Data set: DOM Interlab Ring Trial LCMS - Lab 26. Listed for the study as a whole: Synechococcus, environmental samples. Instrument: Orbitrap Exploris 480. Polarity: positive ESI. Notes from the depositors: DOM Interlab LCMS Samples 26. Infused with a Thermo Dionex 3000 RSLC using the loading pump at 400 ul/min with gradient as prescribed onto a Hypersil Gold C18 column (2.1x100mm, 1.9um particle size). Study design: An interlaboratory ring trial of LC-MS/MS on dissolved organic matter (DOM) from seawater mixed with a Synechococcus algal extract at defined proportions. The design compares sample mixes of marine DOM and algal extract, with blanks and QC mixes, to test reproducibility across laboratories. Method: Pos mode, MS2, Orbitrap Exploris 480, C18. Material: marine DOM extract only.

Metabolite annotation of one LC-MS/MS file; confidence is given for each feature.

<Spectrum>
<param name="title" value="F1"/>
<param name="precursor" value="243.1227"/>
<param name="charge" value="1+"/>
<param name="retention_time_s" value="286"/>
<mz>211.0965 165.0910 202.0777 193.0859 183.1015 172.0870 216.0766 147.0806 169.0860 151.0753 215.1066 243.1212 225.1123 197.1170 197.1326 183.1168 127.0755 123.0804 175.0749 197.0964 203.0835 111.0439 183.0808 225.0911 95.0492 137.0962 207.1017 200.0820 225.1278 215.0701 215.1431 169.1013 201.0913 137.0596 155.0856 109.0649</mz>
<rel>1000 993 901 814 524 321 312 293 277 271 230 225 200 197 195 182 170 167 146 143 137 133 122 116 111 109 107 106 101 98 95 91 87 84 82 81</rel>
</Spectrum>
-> C12H19O5+; most likely C12H18O5 as [M+H]+. No structure assigned.
Peaks: 243.1212 precursor | 225.1123 C12H17O4+ (loss of H2O) | 211.0965 C11H15O4+ (loss of CH4O) | 207.1017 C12H15O3+ (loss of 2 H2O) | 197.1170 C11H17O3+ (loss of CH2O2) | 193.0859 C11H13O3+ (loss of CH6O2) | 183.1015 C10H15O3+ (loss of C2H4O2) | 175.0749 C11H11O2+ (loss of CH8O3) | 169.0860 C9H13O3+ (loss of C3H6O2) | 165.0910 C10H13O2+ (loss of C2H6O3) | 151.0753 C9H11O2+ (loss of C3H8O3) | 147.0806 C10H11O+ (loss of C2H8O4) | 137.0962 C9H13O+ | 137.0596 C8H9O2+ | 127.0755 C7H11O2+ | 111.0439 C6H7O2+ | 109.0649 C7H9O+ | 95.0492 C6H7O+

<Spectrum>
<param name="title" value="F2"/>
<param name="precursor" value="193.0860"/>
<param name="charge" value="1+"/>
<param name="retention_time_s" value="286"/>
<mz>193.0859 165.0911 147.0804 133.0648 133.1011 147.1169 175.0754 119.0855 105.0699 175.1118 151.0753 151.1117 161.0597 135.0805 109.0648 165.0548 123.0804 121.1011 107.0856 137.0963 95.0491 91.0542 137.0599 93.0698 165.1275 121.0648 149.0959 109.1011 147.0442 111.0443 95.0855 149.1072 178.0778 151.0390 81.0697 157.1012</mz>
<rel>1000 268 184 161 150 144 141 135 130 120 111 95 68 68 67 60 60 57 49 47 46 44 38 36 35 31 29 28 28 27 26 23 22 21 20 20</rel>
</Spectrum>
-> Composition C11H13O3+; not identified further.
Peaks: 193.0859 precursor | 175.0754 C11H11O2+ (loss of H2O) | 165.0911 C10H13O2+ (loss of CO) | 165.0548 C9H9O3+ (loss of C2H4) | 161.0597 C10H9O2+ (loss of CH4O) | 151.0753 C9H11O2+ (loss of C2H2O) | 151.0390 C8H7O3+ (loss of C3H6) | 149.0959 C10H13O+ (loss of CO2) | 147.0804 C10H11O+ (loss of CH2O2) | 147.0442 C9H7O2+ (loss of C2H6O) | 137.0963 C9H13O+ (loss of C2O2) | 137.0599 C8H9O2+ (loss of C3H4O) | 135.0805 C9H11O+ (loss of C2H2O2) | 133.0648 C9H9O+ (loss of C2H4O2) | 121.1011 C9H13+ (loss of C2O3) | 121.0648 C8H9O+ (loss of C3H4O2) | 119.0855 C9H11+ (loss of C2H2O3) | 111.0443 C6H7O2+ (loss of C5H6O) | 109.1011 C8H13+ (loss of C3O3) | 109.0648 C7H9O+ (loss of C4H4O2) | 107.0856 C8H11+ (loss of C3H2O3) | 105.0699 C8H9+ (loss of C3H4O3) | 95.0855 C7H11+ (loss of C4H2O3) | 95.0491 C6H7O+ (loss of C5H6O2) | 93.0698 C7H9+ | 91.0542 C7H7+ | 81.0697 C6H9+

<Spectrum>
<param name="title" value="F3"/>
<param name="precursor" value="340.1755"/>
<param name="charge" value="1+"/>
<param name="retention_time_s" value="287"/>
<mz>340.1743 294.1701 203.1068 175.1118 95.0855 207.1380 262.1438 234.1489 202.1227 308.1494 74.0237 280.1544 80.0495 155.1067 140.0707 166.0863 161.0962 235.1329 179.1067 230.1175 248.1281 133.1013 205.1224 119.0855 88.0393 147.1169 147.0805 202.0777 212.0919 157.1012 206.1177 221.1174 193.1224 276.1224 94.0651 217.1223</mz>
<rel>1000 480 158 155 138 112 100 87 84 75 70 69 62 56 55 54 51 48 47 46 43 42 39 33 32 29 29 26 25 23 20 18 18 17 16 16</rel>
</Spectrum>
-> C17H26NO6+; most likely C17H25NO6 as [M+H]+. No structure assigned.
Peaks: 340.1743 precursor | 308.1494 C16H22NO5+ (loss of CH4O) | 294.1701 C16H24NO4+ (loss of CH2O2) | 280.1544 C15H22NO4+ (loss of C2H4O2) | 262.1438 C15H20NO3+ (loss of C2H6O3) | 248.1281 C14H18NO3+ (loss of C3H8O3) | 235.1329 C14H19O3+ | 234.1489 C14H20NO2+ | 230.1175 C14H16NO2+ | 212.0919 C10H14NO4+ | 207.1380 C13H19O2+ | 206.1177 C12H16NO2+ | 205.1224 C13H17O2+ | 203.1068 C13H15O2+ | 202.1227 C13H16NO+ | 179.1067 C11H15O2+ | 175.1118 C12H15O+ | 166.0863 C9H12NO2+ | 161.0962 C11H13O+ | 157.1012 C12H13+ | 155.1067 C9H15O2+ | 147.1169 C11H15+ | 147.0805 C10H11O+ | 140.0707 C7H10NO2+ | 133.1013 C10H13+ | 119.0855 C9H11+ | 95.0855 C7H11+ | 88.0393 C3H6NO2+ | 80.0495 C5H6N+ | 74.0237 C2H4NO2+

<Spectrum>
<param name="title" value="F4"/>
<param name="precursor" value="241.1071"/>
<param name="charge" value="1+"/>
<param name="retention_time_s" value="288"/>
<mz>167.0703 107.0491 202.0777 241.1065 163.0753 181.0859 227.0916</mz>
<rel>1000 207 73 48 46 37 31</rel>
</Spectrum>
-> Composition C12H17O5+; not identified further.
Peaks: 241.1065 precursor | 167.0703 C9H11O3+ (loss of C3H6O2) | 163.0753 C10H11O2+ (loss of C2H6O3) | 107.0491 C7H7O+

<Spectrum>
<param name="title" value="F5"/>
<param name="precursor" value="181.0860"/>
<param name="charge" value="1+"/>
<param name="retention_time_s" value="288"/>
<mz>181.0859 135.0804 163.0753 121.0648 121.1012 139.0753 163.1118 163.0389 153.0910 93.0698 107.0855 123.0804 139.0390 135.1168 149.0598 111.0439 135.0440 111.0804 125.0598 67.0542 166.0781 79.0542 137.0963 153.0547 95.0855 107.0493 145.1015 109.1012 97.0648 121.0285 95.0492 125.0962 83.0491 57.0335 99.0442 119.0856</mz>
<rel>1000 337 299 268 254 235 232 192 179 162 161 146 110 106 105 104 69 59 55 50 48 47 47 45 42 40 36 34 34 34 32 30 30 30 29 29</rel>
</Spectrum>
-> C10H13O3+; most likely C10H12O3 as [M+H]+. No structure assigned.
Peaks: 181.0859 precursor | 163.0753 C10H11O2+ (loss of H2O) | 153.0910 C9H13O2+ (loss of CO) | 153.0547 C8H9O3+ (loss of C2H4) | 149.0598 C9H9O2+ (loss of CH4O) | 139.0753 C8H11O2+ (loss of C2H2O) | 139.0390 C7H7O3+ (loss of C3H6) | 137.0963 C9H13O+ (loss of CO2) | 135.0804 C9H11O+ (loss of CH2O2) | 135.0440 C8H7O2+ (loss of C2H6O) | 125.0962 C8H13O+ (loss of C2O2) | 125.0598 C7H9O2+ (loss of C3H4O) | 121.0648 C8H9O+ (loss of C2H4O2) | 121.0285 C7H5O2+ (loss of C3H8O) | 119.0856 C9H11+ (loss of CH2O3) | 111.0804 C7H11O+ (loss of C3H2O2) | 111.0439 C6H7O2+ (loss of C4H6O) | 109.1012 C8H13+ (loss of C2O3) | 107.0855 C8H11+ (loss of C2H2O3) | 107.0493 C7H7O+ (loss of C3H6O2) | 99.0442 C5H7O2+ (loss of C5H6O) | 97.0648 C6H9O+ (loss of C4H4O2) | 95.0855 C7H11+ (loss of C3H2O3) | 95.0492 C6H7O+ (loss of C4H6O2) | 93.0698 C7H9+ (loss of C3H4O3) | 83.0491 C5H7O+ (loss of C5H6O2) | 79.0542 C6H7+ | 67.0542 C5H7+ | 57.0335 C3H5O+

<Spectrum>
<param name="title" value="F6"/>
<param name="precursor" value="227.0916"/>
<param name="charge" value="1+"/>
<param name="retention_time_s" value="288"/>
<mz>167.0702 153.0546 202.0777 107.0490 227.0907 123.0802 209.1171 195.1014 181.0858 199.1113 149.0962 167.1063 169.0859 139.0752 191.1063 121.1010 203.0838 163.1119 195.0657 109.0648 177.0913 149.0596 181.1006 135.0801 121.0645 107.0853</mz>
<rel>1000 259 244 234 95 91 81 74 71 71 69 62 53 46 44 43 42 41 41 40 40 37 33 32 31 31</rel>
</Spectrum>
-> Composition C11H15O5+; not identified further.
Peaks: 227.0907 precursor | 195.0657 C10H11O4+ (loss of CH4O) | 181.0858 C10H13O3+ (loss of CH2O2) | 169.0859 C9H13O3+ (loss of C2H2O2) | 167.0702 C9H11O3+ (loss of C2H4O2) | 153.0546 C8H9O3+ (loss of C3H6O2) | 149.0962 C10H13O+ (loss of CH2O4) | 139.0752 C8H11O2+ (loss of C3H4O3) | 121.1010 C9H13+ | 109.0648 C7H9O+ | 107.0490 C7H7O+

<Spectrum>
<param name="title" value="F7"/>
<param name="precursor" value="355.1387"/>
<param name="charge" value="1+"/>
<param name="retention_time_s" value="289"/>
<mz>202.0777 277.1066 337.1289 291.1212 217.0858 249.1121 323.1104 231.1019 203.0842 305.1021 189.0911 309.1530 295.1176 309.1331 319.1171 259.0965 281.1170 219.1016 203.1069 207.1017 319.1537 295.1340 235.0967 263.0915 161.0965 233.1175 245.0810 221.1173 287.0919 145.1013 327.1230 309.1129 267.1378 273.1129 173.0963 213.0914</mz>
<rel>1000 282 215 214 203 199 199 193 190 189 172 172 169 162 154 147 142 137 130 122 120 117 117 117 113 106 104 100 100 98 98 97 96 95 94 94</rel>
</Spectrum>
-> C17H23O8+; most likely C17H22O8 as [M+H]+. No structure assigned.
Peaks: 337.1289 C17H21O7+ (loss of H2O) | 319.1171 C17H19O6+ (loss of 2 H2O) | 309.1331 C16H21O6+ (loss of CH2O2) | 305.1021 C16H17O6+ (loss of CH6O2) | 295.1176 C15H19O6+ (loss of C2H4O2) | 287.0919 C16H15O5+ (loss of CH8O3) | 277.1066 C15H17O5+ (loss of C2H6O3) | 273.1129 C16H17O4+ (loss of CH6O4) | 263.0915 C14H15O5+ (loss of C3H8O3) | 259.0965 C15H15O4+ (loss of C2H8O4) | 249.1121 C14H17O4+ | 245.0810 C14H13O4+ | 235.0967 C13H15O4+ | 233.1175 C14H17O3+ | 231.1019 C14H15O3+ | 221.1173 C13H17O3+ | 219.1016 C13H15O3+ | 217.0858 C13H13O3+ | 213.0914 C14H13O2+ | 207.1017 C12H15O3+ | 203.1069 C13H15O2+ | 189.0911 C12H13O2+ | 173.0963 C12H13O+ | 161.0965 C11H13O+ | 145.1013 C11H13+

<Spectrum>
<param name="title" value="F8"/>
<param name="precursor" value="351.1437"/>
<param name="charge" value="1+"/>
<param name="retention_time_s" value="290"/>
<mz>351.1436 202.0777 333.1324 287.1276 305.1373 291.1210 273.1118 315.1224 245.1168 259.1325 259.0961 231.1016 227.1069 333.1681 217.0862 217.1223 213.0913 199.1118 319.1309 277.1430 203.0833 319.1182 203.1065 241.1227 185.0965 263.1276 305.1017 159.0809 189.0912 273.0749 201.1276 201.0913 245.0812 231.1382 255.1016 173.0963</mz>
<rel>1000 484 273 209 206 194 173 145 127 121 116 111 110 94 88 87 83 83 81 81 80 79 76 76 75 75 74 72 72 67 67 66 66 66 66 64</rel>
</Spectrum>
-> C18H23O7+; most likely C18H22O7 as [M+H]+. No structure assigned.
Peaks: 351.1436 precursor | 333.1324 C18H21O6+ (loss of H2O) | 319.1182 C17H19O6+ (loss of CH4O) | 315.1224 C18H19O5+ (loss of 2 H2O) | 305.1373 C17H21O5+ (loss of CH2O2) | 305.1017 C16H17O6+ (loss of C2H6O) | 287.1276 C17H19O4+ (loss of CH2O2 + H2O) | 277.1430 C16H21O4+ (loss of C2H2O3) | 273.1118 C16H17O4+ (loss of C2H6O3) | 273.0749 C15H13O5+ (loss of C3H10O2) | 263.1276 C15H19O4+ (loss of C3H4O3) | 259.1325 C16H19O3+ (loss of C2H4O4) | 259.0961 C15H15O4+ (loss of C3H8O3) | 255.1016 C16H15O3+ (loss of C2H8O4) | 245.1168 C15H17O3+ | 245.0812 C14H13O4+ | 241.1227 C16H17O2+ | 231.1382 C15H19O2+ | 231.1016 C14H15O3+ | 227.1069 C15H15O2+ | 217.1223 C14H17O2+ | 217.0862 C13H13O3+ | 213.0913 C14H13O2+ | 203.1065 C13H15O2+ | 201.1276 C14H17O+ | 201.0913 C13H13O2+ | 199.1118 C14H15O+ | 189.0912 C12H13O2+ | 185.0965 C13H13O+ | 173.0963 C12H13O+ | 159.0809 C11H11O+

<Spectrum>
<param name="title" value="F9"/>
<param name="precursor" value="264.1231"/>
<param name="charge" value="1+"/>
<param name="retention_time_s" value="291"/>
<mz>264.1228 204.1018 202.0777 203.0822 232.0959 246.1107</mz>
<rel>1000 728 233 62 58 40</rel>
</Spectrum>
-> Composition C14H18NO4+; not identified further.
Peaks: 264.1228 precursor | 232.0959 C13H14NO3+ (loss of CH4O) | 204.1018 C12H14NO2+ (loss of C2H4O2)

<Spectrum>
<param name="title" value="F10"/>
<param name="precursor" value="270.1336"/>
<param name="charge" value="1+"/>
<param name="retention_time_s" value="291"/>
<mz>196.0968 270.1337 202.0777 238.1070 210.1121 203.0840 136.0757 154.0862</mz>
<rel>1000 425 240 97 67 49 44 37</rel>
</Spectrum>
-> C13H20NO5+; most likely C13H19NO5 as [M+H]+. No structure assigned.
Peaks: 270.1337 precursor | 238.1070 C12H16NO4+ (loss of CH4O) | 210.1121 C11H16NO3+ (loss of C2H4O2) | 196.0968 C10H14NO3+ (loss of C3H6O2) | 136.0757 C8H10NO+

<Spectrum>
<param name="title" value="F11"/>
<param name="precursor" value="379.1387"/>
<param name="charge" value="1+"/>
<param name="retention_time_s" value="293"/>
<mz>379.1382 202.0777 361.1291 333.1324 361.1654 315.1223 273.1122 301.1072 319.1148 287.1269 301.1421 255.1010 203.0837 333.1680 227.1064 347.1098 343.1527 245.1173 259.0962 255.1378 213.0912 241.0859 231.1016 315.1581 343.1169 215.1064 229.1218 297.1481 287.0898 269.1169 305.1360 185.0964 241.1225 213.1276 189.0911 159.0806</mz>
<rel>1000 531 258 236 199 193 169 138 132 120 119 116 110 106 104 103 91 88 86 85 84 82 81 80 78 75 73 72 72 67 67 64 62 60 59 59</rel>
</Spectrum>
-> Composition C19H23O8+; not identified further.
Peaks: 379.1382 precursor | 361.1291 C19H21O7+ (loss of H2O) | 343.1169 C19H19O6+ (loss of 2 H2O) | 333.1324 C18H21O6+ (loss of CH2O2) | 315.1223 C18H19O5+ (loss of CH2O2 + H2O) | 301.1072 C17H17O5+ (loss of C2H6O3) | 287.1269 C17H19O4+ (loss of C2H4O4) | 273.1122 C16H17O4+ | 269.1169 C17H17O3+ | 259.0962 C15H15O4+ | 255.1378 C17H19O2+ | 255.1010 C16H15O3+ | 245.1173 C15H17O3+ | 241.1225 C16H17O2+ | 241.0859 C15H13O3+ | 231.1016 C14H15O3+ | 229.1218 C15H17O2+ | 227.1064 C15H15O2+ | 215.1064 C14H15O2+ | 213.1276 C15H17O+ | 213.0912 C14H13O2+ | 189.0911 C12H13O2+ | 185.0964 C13H13O+ | 159.0806 C11H11O+

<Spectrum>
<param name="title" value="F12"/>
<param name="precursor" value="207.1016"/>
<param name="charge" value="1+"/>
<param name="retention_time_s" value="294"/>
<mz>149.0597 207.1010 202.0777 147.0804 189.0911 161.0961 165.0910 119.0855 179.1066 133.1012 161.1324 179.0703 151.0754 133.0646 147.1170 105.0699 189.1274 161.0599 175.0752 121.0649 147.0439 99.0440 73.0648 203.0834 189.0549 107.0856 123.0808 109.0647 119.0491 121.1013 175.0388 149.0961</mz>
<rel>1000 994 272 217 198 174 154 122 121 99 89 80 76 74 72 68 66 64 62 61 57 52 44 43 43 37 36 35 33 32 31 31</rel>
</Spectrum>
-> Composition C12H15O3+; not identified further.
Peaks: 207.1010 precursor | 189.0911 C12H13O2+ (loss of H2O) | 179.1066 C11H15O2+ (loss of CO) | 179.0703 C10H11O3+ (loss of C2H4) | 175.0752 C11H11O2+ (loss of CH4O) | 165.0910 C10H13O2+ (loss of C2H2O) | 161.0961 C11H13O+ (loss of CH2O2) | 161.0599 C10H9O2+ (loss of C2H6O) | 151.0754 C9H11O2+ (loss of C3H4O) | 149.0597 C9H9O2+ (loss of C3H6O) | 147.0804 C10H11O+ (loss of C2H4O2) | 147.0439 C9H7O2+ (loss of C3H8O) | 133.1012 C10H13+ (loss of C2H2O3) | 133.0646 C9H9O+ (loss of C3H6O2) | 121.0649 C8H9O+ (loss of C4H6O2) | 119.0855 C9H11+ (loss of C3H4O3) | 105.0699 C8H9+ | 99.0440 C5H7O2+ | 73.0648 C4H9O+

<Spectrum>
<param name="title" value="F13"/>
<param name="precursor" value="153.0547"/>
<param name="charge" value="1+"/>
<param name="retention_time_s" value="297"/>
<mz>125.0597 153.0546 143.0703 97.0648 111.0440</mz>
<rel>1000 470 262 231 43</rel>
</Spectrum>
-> Composition C8H9O3+; not identified further.
Peaks: 153.0546 precursor | 125.0597 C7H9O2+ (loss of CO) | 111.0440 C6H7O2+ (loss of C2H2O) | 97.0648 C6H9O+ (loss of C2O2)

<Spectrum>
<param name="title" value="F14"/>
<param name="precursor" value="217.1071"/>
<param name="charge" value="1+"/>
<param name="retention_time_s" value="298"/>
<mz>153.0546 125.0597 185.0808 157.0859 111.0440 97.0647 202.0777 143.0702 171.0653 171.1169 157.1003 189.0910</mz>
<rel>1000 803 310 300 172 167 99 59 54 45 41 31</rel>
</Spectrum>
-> C10H17O5+; most likely C10H16O5 as [M+H]+. No structure assigned.
Ranked candidates for C10H16O5 [M+H]+: 0.06 dimethyl 4-oxooctanedioate, COC(=O)CCCC(=O)CCC(=O)OC | 0.04 dimethyl 3-acetylhexanedioate, COC(=O)CCC(CC(=O)OC)C(C)=O | 0.90 none of these
Peaks: 185.0808 C9H13O4+ (loss of CH4O) | 171.0653 C8H11O4+ (loss of C2H6O) | 157.0859 C8H13O3+ (loss of C2H4O2) | 153.0546 C8H9O3+ (loss of C2H8O2) | 143.0702 C7H11O3+ (loss of C3H6O2) | 125.0597 C7H9O2+ (loss of C3H8O3) | 111.0440 C6H7O2+ | 97.0647 C6H9O+

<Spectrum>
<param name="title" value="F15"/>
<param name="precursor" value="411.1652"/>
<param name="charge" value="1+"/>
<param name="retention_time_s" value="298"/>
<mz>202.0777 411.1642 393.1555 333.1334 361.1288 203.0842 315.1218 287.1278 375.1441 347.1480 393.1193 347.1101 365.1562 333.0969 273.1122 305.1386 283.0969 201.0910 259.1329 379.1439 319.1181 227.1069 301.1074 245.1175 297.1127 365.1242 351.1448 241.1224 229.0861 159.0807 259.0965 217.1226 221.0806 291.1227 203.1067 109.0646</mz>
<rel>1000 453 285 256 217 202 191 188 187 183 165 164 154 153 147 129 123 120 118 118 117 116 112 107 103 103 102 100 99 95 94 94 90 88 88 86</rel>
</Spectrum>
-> C20H27O9+; most likely C20H26O9 as [M+H]+. No structure assigned.
Peaks: 411.1642 precursor | 393.1555 C20H25O8+ (loss of H2O) | 375.1441 C20H23O7+ (loss of 2 H2O) | 361.1288 C19H21O7+ (loss of CH6O2) | 351.1448 C18H23O7+ (loss of C2H4O2) | 347.1480 C19H23O6+ (loss of CH2O2 + H2O) | 333.1334 C18H21O6+ (loss of C2H6O3) | 333.0969 C17H17O7+ (loss of C3H10O2) | 319.1181 C17H19O6+ (loss of C3H8O3) | 315.1218 C18H19O5+ (loss of C2H8O4) | 305.1386 C17H21O5+ | 301.1074 C17H17O5+ | 297.1127 C18H17O4+ | 291.1227 C16H19O5+ | 287.1278 C17H19O4+ | 283.0969 C17H15O4+ | 273.1122 C16H17O4+ | 259.1329 C16H19O3+ | 259.0965 C15H15O4+ | 245.1175 C15H17O3+ | 241.1224 C16H17O2+ | 229.0861 C14H13O3+ | 227.1069 C15H15O2+ | 221.0806 C12H13O4+ | 217.1226 C14H17O2+ | 203.1067 C13H15O2+ | 201.0910 C13H13O2+ | 159.0807 C11H11O+ | 109.0646 C7H9O+

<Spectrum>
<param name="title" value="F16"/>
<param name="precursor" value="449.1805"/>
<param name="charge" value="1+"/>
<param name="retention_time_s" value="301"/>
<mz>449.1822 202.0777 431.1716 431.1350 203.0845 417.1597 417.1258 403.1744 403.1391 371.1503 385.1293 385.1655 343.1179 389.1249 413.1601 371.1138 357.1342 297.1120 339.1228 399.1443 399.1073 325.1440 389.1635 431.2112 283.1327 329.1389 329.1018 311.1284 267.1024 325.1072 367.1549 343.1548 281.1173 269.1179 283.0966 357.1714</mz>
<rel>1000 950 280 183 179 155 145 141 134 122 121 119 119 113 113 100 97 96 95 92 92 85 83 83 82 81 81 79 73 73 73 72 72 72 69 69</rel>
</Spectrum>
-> Composition C23H29O9+; not identified further.
Peaks: 449.1822 precursor | 413.1601 C23H25O7+ (loss of 2 H2O) | 403.1744 C22H27O7+ (loss of CH2O2) | 403.1391 C21H23O8+ (loss of C2H6O) | 399.1443 C22H23O7+ (loss of CH6O2) | 385.1655 C22H25O6+ (loss of CH2O2 + H2O) | 385.1293 C21H21O7+ (loss of C2H8O2) | 367.1549 C22H23O5+ (loss of CH6O4) | 357.1342 C20H21O6+ (loss of C3H8O3) | 343.1548 C20H23O5+ | 343.1179 C19H19O6+ | 339.1228 C20H19O5+ | 329.1389 C19H21O5+ | 329.1018 C18H17O6+ | 325.1440 C20H21O4+ | 311.1284 C19H19O4+ | 297.1120 C18H17O4+ | 283.1327 C18H19O3+ | 283.0966 C17H15O4+ | 281.1173 C18H17O3+ | 269.1179 C17H17O3+ | 267.1024 C17H15O3+

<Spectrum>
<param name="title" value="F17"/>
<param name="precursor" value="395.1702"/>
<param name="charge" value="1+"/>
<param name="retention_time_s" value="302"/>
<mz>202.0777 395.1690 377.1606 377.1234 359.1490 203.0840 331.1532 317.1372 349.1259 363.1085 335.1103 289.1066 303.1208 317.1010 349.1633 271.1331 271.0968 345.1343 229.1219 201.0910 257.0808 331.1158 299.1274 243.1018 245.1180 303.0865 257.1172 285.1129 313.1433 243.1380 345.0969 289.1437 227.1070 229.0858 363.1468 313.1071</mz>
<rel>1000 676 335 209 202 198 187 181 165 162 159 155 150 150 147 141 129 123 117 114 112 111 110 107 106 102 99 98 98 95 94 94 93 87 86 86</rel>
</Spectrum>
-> C20H27O8+; most likely C20H26O8 as [M+H]+. No structure assigned.
Peaks: 395.1690 precursor | 377.1606 C20H25O7+ (loss of H2O) | 359.1490 C20H23O6+ (loss of 2 H2O) | 331.1532 C19H23O5+ (loss of CH2O2 + H2O) | 317.1010 C17H17O6+ (loss of C3H10O2) | 313.1433 C19H21O4+ (loss of CH6O4) | 313.1071 C18H17O5+ (loss of C2H10O3) | 299.1274 C18H19O4+ (loss of C2H8O4) | 289.1437 C17H21O4+ | 289.1066 C16H17O5+ | 285.1129 C17H17O4+ | 271.1331 C17H19O3+ | 257.1172 C16H17O3+ | 245.1180 C15H17O3+ | 243.1380 C16H19O2+ | 243.1018 C15H15O3+ | 229.1219 C15H17O2+ | 229.0858 C14H13O3+ | 227.1070 C15H15O2+ | 201.0910 C13H13O2+

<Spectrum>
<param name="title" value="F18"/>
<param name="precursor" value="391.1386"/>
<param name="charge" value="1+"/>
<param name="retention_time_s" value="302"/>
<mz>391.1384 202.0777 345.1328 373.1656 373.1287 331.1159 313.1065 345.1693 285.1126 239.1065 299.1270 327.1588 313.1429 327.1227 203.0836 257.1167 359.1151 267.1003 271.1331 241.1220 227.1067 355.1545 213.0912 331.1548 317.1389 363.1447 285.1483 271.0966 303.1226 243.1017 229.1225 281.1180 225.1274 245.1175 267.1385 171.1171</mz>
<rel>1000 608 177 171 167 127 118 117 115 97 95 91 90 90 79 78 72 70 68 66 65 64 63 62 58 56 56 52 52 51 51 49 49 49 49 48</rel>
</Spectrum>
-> Composition C20H23O8+; not identified further.
Peaks: 391.1384 precursor | 373.1287 C20H21O7+ (loss of H2O) | 363.1447 C19H23O7+ (loss of CO) | 345.1328 C19H21O6+ (loss of CH2O2) | 327.1227 C19H19O5+ (loss of CH2O2 + H2O) | 317.1389 C18H21O5+ (loss of C2H2O3) | 313.1429 C19H21O4+ (loss of CH2O4) | 313.1065 C18H17O5+ (loss of C2H6O3) | 303.1226 C17H19O5+ (loss of C3H4O3) | 299.1270 C18H19O4+ (loss of C2H4O4) | 285.1483 C18H21O3+ | 285.1126 C17H17O4+ | 281.1180 C18H17O3+ | 271.1331 C17H19O3+ | 271.0966 C16H15O4+ | 267.1385 C18H19O2+ | 257.1167 C16H17O3+ | 245.1175 C15H17O3+ | 243.1017 C15H15O3+ | 241.1220 C16H17O2+ | 239.1065 C16H15O2+ | 229.1225 C15H17O2+ | 227.1067 C15H15O2+ | 225.1274 C16H17O+ | 213.0912 C14H13O2+ | 171.1171 C13H15+
